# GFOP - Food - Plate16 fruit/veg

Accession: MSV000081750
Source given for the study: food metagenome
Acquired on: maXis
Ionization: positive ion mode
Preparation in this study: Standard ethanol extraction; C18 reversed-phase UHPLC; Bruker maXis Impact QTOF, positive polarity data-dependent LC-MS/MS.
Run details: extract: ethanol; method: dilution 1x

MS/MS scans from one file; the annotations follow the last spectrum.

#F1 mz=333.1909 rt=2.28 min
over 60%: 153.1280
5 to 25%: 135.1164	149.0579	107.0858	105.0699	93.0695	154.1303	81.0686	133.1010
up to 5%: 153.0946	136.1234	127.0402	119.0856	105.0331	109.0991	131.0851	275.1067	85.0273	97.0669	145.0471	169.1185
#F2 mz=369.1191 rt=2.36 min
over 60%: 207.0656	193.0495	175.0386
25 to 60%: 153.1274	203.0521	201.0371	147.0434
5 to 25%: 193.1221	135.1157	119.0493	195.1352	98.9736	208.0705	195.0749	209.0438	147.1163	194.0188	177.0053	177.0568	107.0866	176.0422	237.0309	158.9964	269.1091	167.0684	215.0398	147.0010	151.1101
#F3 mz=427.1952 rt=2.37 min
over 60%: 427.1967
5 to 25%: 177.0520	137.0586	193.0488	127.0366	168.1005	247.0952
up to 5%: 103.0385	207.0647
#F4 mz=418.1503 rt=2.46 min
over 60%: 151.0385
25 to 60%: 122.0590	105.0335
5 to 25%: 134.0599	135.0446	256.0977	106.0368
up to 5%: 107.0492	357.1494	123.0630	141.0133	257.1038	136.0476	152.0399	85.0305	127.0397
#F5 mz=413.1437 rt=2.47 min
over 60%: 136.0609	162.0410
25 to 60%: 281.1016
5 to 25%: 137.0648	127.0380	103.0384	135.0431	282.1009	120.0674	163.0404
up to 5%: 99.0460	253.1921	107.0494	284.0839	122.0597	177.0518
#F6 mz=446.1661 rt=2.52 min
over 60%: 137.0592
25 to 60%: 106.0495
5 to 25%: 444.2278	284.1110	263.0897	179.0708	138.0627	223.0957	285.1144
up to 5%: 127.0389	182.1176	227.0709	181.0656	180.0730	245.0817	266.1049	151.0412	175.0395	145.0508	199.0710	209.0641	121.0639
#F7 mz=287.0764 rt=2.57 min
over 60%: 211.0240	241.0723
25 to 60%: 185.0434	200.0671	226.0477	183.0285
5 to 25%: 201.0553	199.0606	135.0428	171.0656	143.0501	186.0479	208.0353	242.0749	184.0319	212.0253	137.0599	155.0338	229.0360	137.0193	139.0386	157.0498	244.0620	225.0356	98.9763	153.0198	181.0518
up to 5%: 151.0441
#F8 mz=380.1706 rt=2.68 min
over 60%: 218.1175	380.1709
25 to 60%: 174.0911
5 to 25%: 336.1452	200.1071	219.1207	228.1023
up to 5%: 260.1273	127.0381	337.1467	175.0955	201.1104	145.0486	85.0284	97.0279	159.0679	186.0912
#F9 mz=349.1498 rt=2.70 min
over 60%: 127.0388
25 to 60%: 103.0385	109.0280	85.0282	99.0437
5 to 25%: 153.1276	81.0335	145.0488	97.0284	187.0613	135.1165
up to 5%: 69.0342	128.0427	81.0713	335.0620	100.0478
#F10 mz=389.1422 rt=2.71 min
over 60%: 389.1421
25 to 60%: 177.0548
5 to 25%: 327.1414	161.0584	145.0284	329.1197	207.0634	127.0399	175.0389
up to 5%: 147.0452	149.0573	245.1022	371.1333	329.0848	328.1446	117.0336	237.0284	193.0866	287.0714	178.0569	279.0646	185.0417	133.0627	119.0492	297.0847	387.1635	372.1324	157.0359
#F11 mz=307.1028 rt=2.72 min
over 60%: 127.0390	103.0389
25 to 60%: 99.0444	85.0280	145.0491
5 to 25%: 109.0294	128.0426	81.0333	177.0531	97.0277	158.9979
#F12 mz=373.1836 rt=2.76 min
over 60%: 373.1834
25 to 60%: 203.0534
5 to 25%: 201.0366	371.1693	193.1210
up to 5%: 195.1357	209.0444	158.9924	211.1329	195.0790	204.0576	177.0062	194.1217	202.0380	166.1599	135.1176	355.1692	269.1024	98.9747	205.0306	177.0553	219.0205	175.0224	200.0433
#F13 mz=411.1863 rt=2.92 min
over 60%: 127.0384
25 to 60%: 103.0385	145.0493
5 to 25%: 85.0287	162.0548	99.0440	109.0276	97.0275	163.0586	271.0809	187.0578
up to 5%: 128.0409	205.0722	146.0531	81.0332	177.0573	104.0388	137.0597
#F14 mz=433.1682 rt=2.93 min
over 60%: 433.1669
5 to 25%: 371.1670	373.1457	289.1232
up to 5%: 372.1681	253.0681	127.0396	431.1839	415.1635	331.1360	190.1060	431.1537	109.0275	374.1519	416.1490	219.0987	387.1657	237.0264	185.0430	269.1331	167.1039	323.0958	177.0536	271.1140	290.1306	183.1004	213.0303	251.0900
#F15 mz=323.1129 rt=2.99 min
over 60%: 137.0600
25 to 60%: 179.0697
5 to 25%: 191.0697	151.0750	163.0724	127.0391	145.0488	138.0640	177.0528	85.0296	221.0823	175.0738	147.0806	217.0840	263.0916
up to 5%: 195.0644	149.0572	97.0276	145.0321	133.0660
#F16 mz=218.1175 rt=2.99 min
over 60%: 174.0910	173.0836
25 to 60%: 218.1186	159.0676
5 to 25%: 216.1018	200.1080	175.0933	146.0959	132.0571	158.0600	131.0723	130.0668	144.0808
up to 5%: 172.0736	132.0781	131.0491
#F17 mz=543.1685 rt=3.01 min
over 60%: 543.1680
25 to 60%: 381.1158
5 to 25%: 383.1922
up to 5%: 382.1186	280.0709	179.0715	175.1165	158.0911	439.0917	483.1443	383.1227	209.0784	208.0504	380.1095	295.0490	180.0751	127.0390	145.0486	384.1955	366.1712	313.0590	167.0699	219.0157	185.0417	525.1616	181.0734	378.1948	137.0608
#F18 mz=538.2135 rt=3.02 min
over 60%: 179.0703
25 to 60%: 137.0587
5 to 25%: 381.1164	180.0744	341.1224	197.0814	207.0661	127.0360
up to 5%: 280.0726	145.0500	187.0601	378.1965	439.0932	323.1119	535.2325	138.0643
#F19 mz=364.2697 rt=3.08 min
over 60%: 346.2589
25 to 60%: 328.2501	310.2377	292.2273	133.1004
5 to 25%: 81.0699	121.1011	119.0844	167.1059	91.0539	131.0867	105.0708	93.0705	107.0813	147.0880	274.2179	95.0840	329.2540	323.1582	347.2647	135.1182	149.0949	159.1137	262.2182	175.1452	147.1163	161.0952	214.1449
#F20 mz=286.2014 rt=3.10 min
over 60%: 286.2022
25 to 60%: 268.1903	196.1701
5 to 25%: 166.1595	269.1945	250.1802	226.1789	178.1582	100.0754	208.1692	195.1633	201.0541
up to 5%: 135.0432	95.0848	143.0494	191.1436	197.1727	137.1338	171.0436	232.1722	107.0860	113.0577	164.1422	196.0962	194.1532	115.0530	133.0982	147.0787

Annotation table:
F1 (333.1909): Likely formula C16H28O7 ([M+H]+, ion C16H29O7+).
Fragment ions: 93.0695: C7H9+; 105.0699: C8H9+; 107.0858: C8H11+; 133.1010: C10H13+; 135.1164: C10H15+; 153.1280: C10H17O+
F2 (369.1191): Composition C17H21O9+; not identified further.
Fragment ions: 119.0493: C8H7O+; 147.0434: C9H7O2+; 147.1163: C11H15+; 153.1274: C10H17O+; 175.0386: C10H7O3+; 193.0495: C10H9O4+; 193.1221: C12H17O2+; 207.0656: C11H11O4+; 209.0438: C10H9O5+; 215.0398: C5H11O9+
Possible structures for C17H22O10 [M+H-H2O]+ (probability): 0.06 Sinapoylhexoside, COc1cc(C=CC(=O)OC2OC(CO)C(O)C(O)C2O)cc(OC)c1O; 0.04 COc1cc(C=CC(=O)OCC(O)C(O)C(O)C(O)C=O)cc(OC)c1O; 0.90 other
F3 (427.1952): No confident match or formula.
F4 (418.1503): Composition C21H24NO8+; not identified further.
Fragment ions: 105.0335: C7H5O+; 107.0492: C7H7O+; 122.0590: C7H8NO+; 134.0599: C8H8NO+; 135.0446: C8H7O2+; 151.0385: C8H7O3+
F5 (413.1437): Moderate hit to N6-Threonylcarbamoyladenosine, CC(O)C(NC(=O)Nc1ncnc2c1ncn2C1OC(CO)C(O)C1O)C(=O)O; C15H20N6O8 as [M+H]+. The formula is firmer than the structure. (Nucleosides, nucleotides, and analogues / Purine nucleosides).
Fragment ions: 162.0410: C6H4N5O+
F6 (446.1661): Likely formula C19H27NO11 ([M+H]+, ion C19H28NO11+).
Fragment ions: 106.0495: C3H8NO3+; 127.0389: C6H7O3+; 137.0592: C8H9O2+; 179.0708: C10H11O3+; 181.0656: C13H9O+; 182.1176: C10H16NO2+; 223.0957: C12H15O4+; 227.0709: C14H11O3+
F7 (287.0764): Likely formula C12H14O8 ([M+H]+, ion C12H15O8+).
Fragment ions: 137.0599: C8H9O2+; 139.0386: C7H7O3+; 155.0338: C7H7O4+; 157.0498: C7H9O4+; 171.0656: C8H11O4+; 183.0285: C8H7O5+; 185.0434: C8H9O5+; 199.0606: C9H11O5+; 200.0671: C9H12O5+•; 211.0240: C9H7O6+; 226.0477: C10H10O6+•
Possible structures for C12H14O8 [M+H]+ (probability): 0.17 COc1c(O)c(C(=O)C(=O)O)c(OC)c(OC)c1OC (in silico); 0.83 other
F8 (380.1706): Likely formula C19H25NO7 ([M+H]+, ion C19H26NO7+).
Fragment ions: 127.0381: C6H7O3+; 174.0911: C11H12NO+; 200.1071: C13H14NO+; 218.1175: C13H16NO2+; 228.1023: C14H14NO2+; 260.1273: C15H18NO3+; 336.1452: C17H22NO6+; 380.1709: precursor
F9 (349.1498): Composition C15H25O9+; not identified further.
Fragment ions: 81.0335: C5H5O+; 85.0282: C4H5O2+; 97.0284: C5H5O2+; 99.0437: C5H7O2+; 103.0385: C4H7O3+; 109.0280: C6H5O2+; 127.0388: C6H7O3+; 135.1165: C10H15+; 145.0488: C6H9O4+; 153.1276: C10H17O+
Possible structures for C15H26O10 [M+H-H2O]+ (probability): 0.30 CC(C)OC1OC(COC(=O)CC(C)(O)CC(=O)O)C(O)C(O)C1O; 0.07 CC(C)OC1OC(CO)C(OC(=O)CC(C)(O)CC(=O)O)C(O)C1O; 0.63 other
F10 (389.1422): Likely formula C15H26O10 ([M+Na]+, ion C15H26NaO10+).
Fragment ions: 117.0336: C8H5O+; 119.0492: C8H7O+; 133.0627: C7H10NaO+; 145.0284: C9H5O2+; 149.0573: C7H10NaO2+; 175.0389: C10H7O3+; 177.0548: C10H9O3+; 185.0417: C6H10NaO5+; 193.0866: C11H13O3+; 207.0634: C9H12NaO4+; 245.1022: C11H17O6+; 327.1414: C14H24NaO7+; 329.0848: C12H18NaO9+; 329.1197: C13H22NaO8+; 389.1421: precursor
Possible structures for C15H26O10 [M+Na]+ (probability): 0.21 CC(C)OC1OC(COC(=O)CC(C)(O)CC(=O)O)C(O)C(O)C1O; 0.05 CC(C)OC1OC(CO)C(OC(=O)CC(C)(O)CC(=O)O)C(O)C1O; 0.74 other
F11 (307.1028): Composition C12H19O9+; not identified further.
Fragment ions: 81.0333: C5H5O+; 85.0280: C4H5O2+; 97.0277: C5H5O2+; 99.0444: C5H7O2+; 103.0389: C4H7O3+; 127.0390: C6H7O3+; 145.0491: C6H9O4+
Possible structures (probability): 0.30 CC(O)(CC(=O)O)CC(=O)OCC1OC(O)C(O)C(O)C1O as [M+H-H2O]+; 0.04 OCC1=CC(O)C(O)C(OC2C(CO)OC(O)C(O)C2O)O1 as [M+H-H2O]+; 0.04 CC(=O)OCC1OC(OC2COC(=O)C2)C(O)C(O)C1O as [M+H]+ (in silico); 0.62 other
F12 (373.1836): Likely formula C16H30O8 ([M+Na]+, ion C16H30NaO8+). Likely class: Fatty Acyls.
Fragment ions: 158.9924: C5H3O6+; 195.1357: C10H20NaO2+; 201.0366: C6H10NaO6+; 203.0534: C6H12NaO6+; 211.1329: C12H19O3+; 373.1834: precursor
F13 (411.1863): Likely formula C17H30O11 ([M+H]+, ion C17H31O11+). Likely class: Saccharolipids.
Fragment ions: 85.0287: C4H5O2+; 97.0275: C5H5O2+; 99.0440: C5H7O2+; 103.0385: C4H7O3+; 109.0276: C6H5O2+; 127.0384: C6H7O3+; 145.0493: C6H9O4+
Possible structures for C17H30O11 [M+H]+ (probability): 0.13 CC(O)CC(C)OC1OC(COC(=O)CC(C)(O)CC(=O)O)C(O)C(O)C1O (in silico); 0.87 other
F14 (433.1682): Likely formula C17H30O11 ([M+Na]+, ion C17H30NaO11+). Likely class: Saccharolipids. This ion alone may not settle the call.
Fragment ions: 109.0275: C6H5O2+; 127.0396: C6H7O3+; 167.1039: C8H16NaO2+; 177.0536: C10H9O3+; 219.0987: C11H16NaO3+; 253.0681: C10H14NaO6+; 271.1140: C11H20NaO6+; 331.1360: C13H24NaO8+; 371.1670: C16H28NaO8+; 373.1457: C15H26NaO9+; 433.1669: precursor
F15 (323.1129): Composition C16H19O7+; not identified further.
Fragment ions: 97.0276: C5H5O2+; 127.0391: C6H7O3+; 137.0600: C8H9O2+; 145.0488: C6H9O4+; 147.0806: C10H11O+; 151.0750: C9H11O2+; 179.0697: C10H11O3+; 191.0697: C11H11O3+; 195.0644: C10H11O4+; 263.0916: C14H15O5+
F16 (218.1175): Likely formula C13H15NO2 ([M+H]+, ion C13H16NO2+).
Fragment ions: 144.0808: C10H10N+; 146.0959: C10H12N+; 158.0600: C10H8NO+; 159.0676: C10H9NO+•; 173.0836: C11H11NO+•; 174.0910: C11H12NO+; 218.1186: precursor
Possible structures for C13H15NO2 [M+H]+ (probability): 0.16 CC(O)Cc1cc(=O)c2ccccc2n1C (in silico); 0.84 other
F17 (543.1685): Likely formula C22H32O14 ([M+Na]+, ion C22H32NaO14+).
Fragment ions: 209.0784: C9H14NaO4+; 381.1158: C16H22NaO9+; 543.1680: precursor
F18 (538.2135): Likely formula C22H32O14 ([M+NH4]+, ion C22H36NO14+).
Fragment ions: 137.0587: C8H9O2+; 145.0500: C6H9O4+; 179.0703: C10H11O3+; 197.0814: C10H13O4+; 341.1224: C16H21O8+
F19 (364.2697): Likely formula C18H37NO6 ([M+H]+, ion C18H38NO6+).
Fragment ions: 81.0699: C6H9+; 91.0539: C7H7+; 93.0705: C7H9+; 121.1011: C9H13+; 133.1004: C10H13+; 147.1163: C11H15+; 161.0952: C11H13O+; 167.1059: C10H15O2+; 292.2273: C18H30NO2+; 310.2377: C18H32NO3+; 346.2589: C18H36NO5+
Possible structures for C18H37NO6 [M+H]+ (probability): 0.23 OCCCC(O)CCCCCCCCC(O)C1NC(CO)C(O)C1O; 0.03 OCCCC(O)C(O)CCCCCCCCC1NC(CO)C(O)C1O; 0.03 OCCCCC(O)CCC(O)CCCCCC1NC(CO)C(O)C1O (in silico); 0.03 OCCCCC(O)CCCCCCCC(O)C1NC(CO)C(O)C1O (in silico); 0.68 other
F20 (286.2014): Composition C15H28NO4+; not identified further.
Fragment ions: 95.0848: C7H11+; 100.0754: C5H10NO+; 107.0860: C8H11+; 135.0432: C8H7O2+; 143.0494: C10H7O+; 166.1595: C11H20N+; 178.1582: C12H20N+; 191.1436: C13H19O+; 196.1701: C12H22NO+; 208.1692: C13H22NO+; 250.1802: C15H24NO2+; 268.1903: C15H26NO3+; 286.2022: precursor
